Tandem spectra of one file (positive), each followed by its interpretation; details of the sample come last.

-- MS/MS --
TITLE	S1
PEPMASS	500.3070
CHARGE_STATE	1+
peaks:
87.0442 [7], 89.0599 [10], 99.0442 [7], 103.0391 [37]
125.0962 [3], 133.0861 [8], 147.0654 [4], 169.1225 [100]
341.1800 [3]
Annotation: C22H46NO11+; most likely C22H42O11 as [M+NH4]+. No structure assigned. Retention time: 6.8 min.
Annotated peaks: 87.0442 C4H7O2+ | 89.0599 C4H9O2+ | 99.0442 C5H7O2+ | 103.0391 C4H7O3+ | 133.0861 C6H13O3+ | 147.0654 C6H11O4+ | 169.1225 C10H17O2+

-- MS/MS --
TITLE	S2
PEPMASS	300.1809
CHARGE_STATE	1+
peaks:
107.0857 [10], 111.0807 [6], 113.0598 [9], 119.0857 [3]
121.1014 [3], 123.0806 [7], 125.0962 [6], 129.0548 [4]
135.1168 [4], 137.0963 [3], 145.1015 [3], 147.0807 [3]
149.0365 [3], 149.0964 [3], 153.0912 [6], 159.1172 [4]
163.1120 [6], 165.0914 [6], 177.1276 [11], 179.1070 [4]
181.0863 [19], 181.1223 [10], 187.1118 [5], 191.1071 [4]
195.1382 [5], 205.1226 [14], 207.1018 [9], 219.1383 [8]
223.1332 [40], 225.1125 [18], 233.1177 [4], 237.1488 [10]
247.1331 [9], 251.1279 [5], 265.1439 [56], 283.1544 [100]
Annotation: C15H26NO5+; most likely C15H22O5 as [M+NH4]+. No structure assigned. Retention time: 6.8 min.
Annotated peaks: 107.0857 C8H11+ (loss of C7H15NO5) | 111.0807 C7H11O+ (loss of C8H15NO4) | 113.0598 C6H9O2+ (loss of C9H17NO3) | 123.0806 C8H11O+ (loss of C7H15NO4) | 125.0962 C8H13O+ (loss of C7H13NO4) | 129.0548 C6H9O3+ (loss of C9H17NO2) | 153.0912 C9H13O2+ (loss of C6H13NO3) | 163.1120 C11H15O+ (loss of C4H11NO4) | 165.0914 C10H13O2+ (loss of C5H13NO3) | 177.1276 C12H17O+ (loss of C3H9NO4) | 179.1070 C11H15O2+ (loss of C4H11NO3) | 181.0863 C10H13O3+ (loss of C5H13NO2) | 181.1223 C11H17O2+ (loss of C4H9NO3) | 187.1118 C13H15O+ (loss of C2H11NO4) | 195.1382 C12H19O2+ (loss of C3H7NO3) | 205.1226 C13H17O2+ (loss of C2H9NO3) | 207.1018 C12H15O3+ (loss of C3H11NO2) | 219.1383 C14H19O2+ (loss of CH7NO3) | 223.1332 C13H19O3+ (loss of C2H7NO2) | 225.1125 C12H17O4+ (loss of C3H9NO) | 233.1177 C14H17O3+ (loss of CH9NO2) | 237.1488 C14H21O3+ (loss of CH5NO2) | 247.1331 C15H19O3+ (loss of 2 H2O + NH3) | 251.1279 C14H19O4+ (loss of CH7NO) | 265.1439 C15H21O4+ (loss of H2O + NH3) | 283.1544 C15H23O5+ (loss of NH3)

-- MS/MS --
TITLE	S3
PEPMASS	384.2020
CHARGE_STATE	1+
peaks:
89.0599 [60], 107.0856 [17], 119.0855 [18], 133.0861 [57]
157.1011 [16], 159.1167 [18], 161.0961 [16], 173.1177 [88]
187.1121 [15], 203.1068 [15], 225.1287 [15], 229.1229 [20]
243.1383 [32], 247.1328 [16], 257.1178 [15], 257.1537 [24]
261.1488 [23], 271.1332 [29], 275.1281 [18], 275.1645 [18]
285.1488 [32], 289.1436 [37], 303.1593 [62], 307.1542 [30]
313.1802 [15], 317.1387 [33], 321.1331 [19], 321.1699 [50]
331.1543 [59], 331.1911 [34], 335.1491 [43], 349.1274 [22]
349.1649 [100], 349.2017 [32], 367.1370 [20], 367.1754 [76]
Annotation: C19H30NO7+; most likely C19H26O7 as [M+NH4]+. No structure assigned. Retention time: 6.8 min.
Annotated peaks: 89.0599 C4H9O2+ | 107.0856 C8H11+ | 119.0855 C9H11+ | 133.0861 C6H13O3+ | 157.1011 C12H13+ | 159.1167 C12H15+ | 161.0961 C11H13O+ | 173.1177 C9H17O3+ | 187.1121 C13H15O+ (loss of C6H15NO6) | 203.1068 C13H15O2+ (loss of C6H15NO5) | 243.1383 C16H19O2+ (loss of C3H11NO5) | 247.1328 C15H19O3+ (loss of C4H11NO4) | 257.1178 C16H17O3+ (loss of C3H13NO4) | 257.1537 C17H21O2+ (loss of C2H9NO5) | 261.1488 C16H21O3+ (loss of C3H9NO4) | 271.1332 C17H19O3+ (loss of C2H11NO4) | 275.1281 C16H19O4+ (loss of C3H11NO3) | 275.1645 C17H23O3+ (loss of C2H7NO4) | 285.1488 C18H21O3+ (loss of CH9NO4) | 289.1436 C17H21O4+ (loss of C2H9NO3) | 303.1593 C18H23O4+ (loss of CH7NO3) | 307.1542 C17H23O5+ (loss of C2H7NO2) | 317.1387 C18H21O5+ (loss of CH9NO2) | 321.1331 C17H21O6+ (loss of C2H9NO) | 321.1699 C18H25O5+ (loss of CH5NO2) | 331.1543 C19H23O5+ (loss of 2 H2O + NH3) | 335.1491 C18H23O6+ (loss of CH7NO) | 349.1649 C19H25O6+ (loss of H2O + NH3) | 367.1754 C19H27O7+ (loss of NH3)

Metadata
Source given for the study: Ocean Environmental Samples
Instrument: Q Exactive
Study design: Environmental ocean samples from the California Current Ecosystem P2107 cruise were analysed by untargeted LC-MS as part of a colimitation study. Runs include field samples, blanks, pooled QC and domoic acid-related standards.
Method: Q Exactive
Study: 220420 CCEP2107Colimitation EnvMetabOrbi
Keywords: Ocean
